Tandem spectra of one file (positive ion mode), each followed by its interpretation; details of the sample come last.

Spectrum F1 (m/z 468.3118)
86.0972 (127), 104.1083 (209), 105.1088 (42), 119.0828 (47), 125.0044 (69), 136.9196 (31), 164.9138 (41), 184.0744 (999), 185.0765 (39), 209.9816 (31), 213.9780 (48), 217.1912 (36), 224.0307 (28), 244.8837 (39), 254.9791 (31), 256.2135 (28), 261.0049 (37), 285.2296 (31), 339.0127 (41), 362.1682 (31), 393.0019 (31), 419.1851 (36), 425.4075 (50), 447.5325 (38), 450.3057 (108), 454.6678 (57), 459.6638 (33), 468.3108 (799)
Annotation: lysophosphatidylcholine; LPC 14:0; C22H46NO7P; [M+H]+. Branching and the place of the chain on the backbone are not determined. Observed at 326 s.
Peak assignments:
86.0972 C5H12N+
104.1083 C5H14NO+
468.3108 precursor

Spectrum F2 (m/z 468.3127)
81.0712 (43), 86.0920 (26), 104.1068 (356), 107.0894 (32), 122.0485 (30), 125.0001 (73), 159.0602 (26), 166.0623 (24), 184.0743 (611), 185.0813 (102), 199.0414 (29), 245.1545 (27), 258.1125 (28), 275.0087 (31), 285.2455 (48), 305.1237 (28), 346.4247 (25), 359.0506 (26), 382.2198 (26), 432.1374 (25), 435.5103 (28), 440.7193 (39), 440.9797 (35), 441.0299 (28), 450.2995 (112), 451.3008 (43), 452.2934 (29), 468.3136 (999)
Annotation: Level 3: C22H47NO7P | [M]+ | LPC 14:0 or isomer. (lysophosphatidylcholine). Observed at 327 s.
Peak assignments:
104.1068 C5H14NO+
125.0001 C2H6O4P+
258.1125 C8H21NO6P+
285.2455 C17H33O3+
450.2995 C22H45NO6P+ (loss of H2O)
468.3136 precursor

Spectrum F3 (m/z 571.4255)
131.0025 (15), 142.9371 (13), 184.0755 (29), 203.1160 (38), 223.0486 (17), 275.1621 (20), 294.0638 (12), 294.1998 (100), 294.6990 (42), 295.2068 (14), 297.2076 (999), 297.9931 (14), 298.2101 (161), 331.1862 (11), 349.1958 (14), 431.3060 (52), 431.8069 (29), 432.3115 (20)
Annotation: Ion formula C30H60NaO8+; adduct and structure open. Likely class: Glycerolipids. Observed at 339 s.
Peak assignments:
431.3060 C23H43O7+

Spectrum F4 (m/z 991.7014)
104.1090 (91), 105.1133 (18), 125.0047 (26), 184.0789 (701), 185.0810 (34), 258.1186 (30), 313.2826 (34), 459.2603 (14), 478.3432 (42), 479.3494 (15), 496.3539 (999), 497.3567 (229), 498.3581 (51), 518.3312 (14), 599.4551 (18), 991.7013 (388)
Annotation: No annotation. Observed at 365 s.

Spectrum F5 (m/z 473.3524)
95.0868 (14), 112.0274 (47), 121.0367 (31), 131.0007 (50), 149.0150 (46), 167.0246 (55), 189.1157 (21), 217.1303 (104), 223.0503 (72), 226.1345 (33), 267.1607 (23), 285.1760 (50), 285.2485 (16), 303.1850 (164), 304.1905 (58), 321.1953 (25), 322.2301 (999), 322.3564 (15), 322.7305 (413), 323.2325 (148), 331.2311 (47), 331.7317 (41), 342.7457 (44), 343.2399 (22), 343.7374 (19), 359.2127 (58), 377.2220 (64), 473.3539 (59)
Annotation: No confident match or formula. Observed at 381 s.

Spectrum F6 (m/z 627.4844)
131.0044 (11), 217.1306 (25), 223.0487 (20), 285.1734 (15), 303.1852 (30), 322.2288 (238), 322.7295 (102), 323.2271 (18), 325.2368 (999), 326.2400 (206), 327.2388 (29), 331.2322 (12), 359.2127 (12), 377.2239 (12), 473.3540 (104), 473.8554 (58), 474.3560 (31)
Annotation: Ion formula C34H68NaO8+; adduct and structure open. Observed at 382 s.
Peak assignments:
473.3540 C26H49O7+

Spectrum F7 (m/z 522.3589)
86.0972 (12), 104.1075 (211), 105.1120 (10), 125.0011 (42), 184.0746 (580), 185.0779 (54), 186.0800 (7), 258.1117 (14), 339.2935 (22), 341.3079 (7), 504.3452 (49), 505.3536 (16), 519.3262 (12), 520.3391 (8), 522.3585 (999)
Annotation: [M+H]+ of LPC 18:1, C26H52NO7P (rule-based lipid annotation). Observed at 380 s.
Peak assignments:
104.1075 C5H14NO+
125.0011 C2H6O4P+
504.3452 C26H51NO6P+ (loss of H2O)
522.3585 precursor

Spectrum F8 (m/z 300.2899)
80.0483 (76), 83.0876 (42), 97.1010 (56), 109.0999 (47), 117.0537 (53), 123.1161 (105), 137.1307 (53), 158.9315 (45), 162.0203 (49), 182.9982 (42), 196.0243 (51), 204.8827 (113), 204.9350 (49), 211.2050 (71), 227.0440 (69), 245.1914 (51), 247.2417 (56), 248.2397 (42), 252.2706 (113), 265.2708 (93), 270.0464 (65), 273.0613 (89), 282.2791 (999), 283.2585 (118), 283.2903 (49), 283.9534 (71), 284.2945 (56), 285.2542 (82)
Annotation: Ion formula C18H38NO2+; adduct and structure open. Observed at 326 s.
Peak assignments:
80.0483 C5H6N+
83.0876 C6H11+
97.1010 C7H13+
109.0999 C8H13+
123.1161 C9H15+
211.2050 C14H27O+ (loss of C4H11NO)
247.2417 C18H31+ (loss of 2 H2O + NH3)
248.2397 C17H30N+ (loss of CH8O2)
252.2706 C17H34N+ (loss of CH4O2)
282.2791 C18H36NO+ (loss of H2O)

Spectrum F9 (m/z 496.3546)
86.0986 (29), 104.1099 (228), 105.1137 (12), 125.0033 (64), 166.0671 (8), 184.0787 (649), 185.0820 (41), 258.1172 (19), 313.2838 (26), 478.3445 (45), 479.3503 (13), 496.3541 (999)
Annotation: Not annotated. Observed at 365 s.

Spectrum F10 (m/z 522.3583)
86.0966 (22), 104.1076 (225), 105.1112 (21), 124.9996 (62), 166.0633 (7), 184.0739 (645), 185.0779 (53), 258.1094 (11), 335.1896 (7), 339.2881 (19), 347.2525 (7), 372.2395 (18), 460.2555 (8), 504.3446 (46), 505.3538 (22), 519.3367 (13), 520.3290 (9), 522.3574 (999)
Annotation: Level 3: LPC 18:1 | C26H52NO7P | [M+H]+. The chain is known only by its carbons and double bonds. Observed at 379 s.
Peak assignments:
104.1076 C5H14NO+
124.9996 C2H6O4P+
184.0739 C5H15NO4P+
504.3446 C26H51NO6P+ (loss of H2O)
522.3574 precursor

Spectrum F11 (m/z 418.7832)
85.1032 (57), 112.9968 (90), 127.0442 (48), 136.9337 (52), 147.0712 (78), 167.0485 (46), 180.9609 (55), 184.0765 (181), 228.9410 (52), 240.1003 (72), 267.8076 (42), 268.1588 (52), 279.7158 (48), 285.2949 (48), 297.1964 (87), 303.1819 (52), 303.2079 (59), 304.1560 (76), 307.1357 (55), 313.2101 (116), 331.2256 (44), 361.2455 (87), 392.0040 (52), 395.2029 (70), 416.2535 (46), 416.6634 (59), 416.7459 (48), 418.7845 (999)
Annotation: Unknown. Observed at 374 s.

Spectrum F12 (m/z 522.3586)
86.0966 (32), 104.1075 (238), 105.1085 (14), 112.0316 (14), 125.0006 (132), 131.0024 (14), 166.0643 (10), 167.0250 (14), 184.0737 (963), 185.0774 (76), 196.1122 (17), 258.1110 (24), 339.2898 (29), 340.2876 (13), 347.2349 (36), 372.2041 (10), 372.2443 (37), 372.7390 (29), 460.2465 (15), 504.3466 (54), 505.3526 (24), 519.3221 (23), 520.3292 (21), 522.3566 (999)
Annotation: Level 3: LPC 18:1 | C26H52NO7P | [M+H]+. Observed at 378 s.
Peak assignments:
104.1075 C5H14NO+
125.0006 C2H6O4P+
184.0737 C5H15NO4P+
504.3466 C26H51NO6P+ (loss of H2O)
522.3566 precursor

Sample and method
Organism: Homo sapiens
MS platform: impact
Material: feces
Time: day 0
Method: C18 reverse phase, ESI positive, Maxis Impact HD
Clinical group: healthy
Extract: ethanol-water (9:1)
Study: Malawi Legume Study
Keywords: Stool, metabolomics
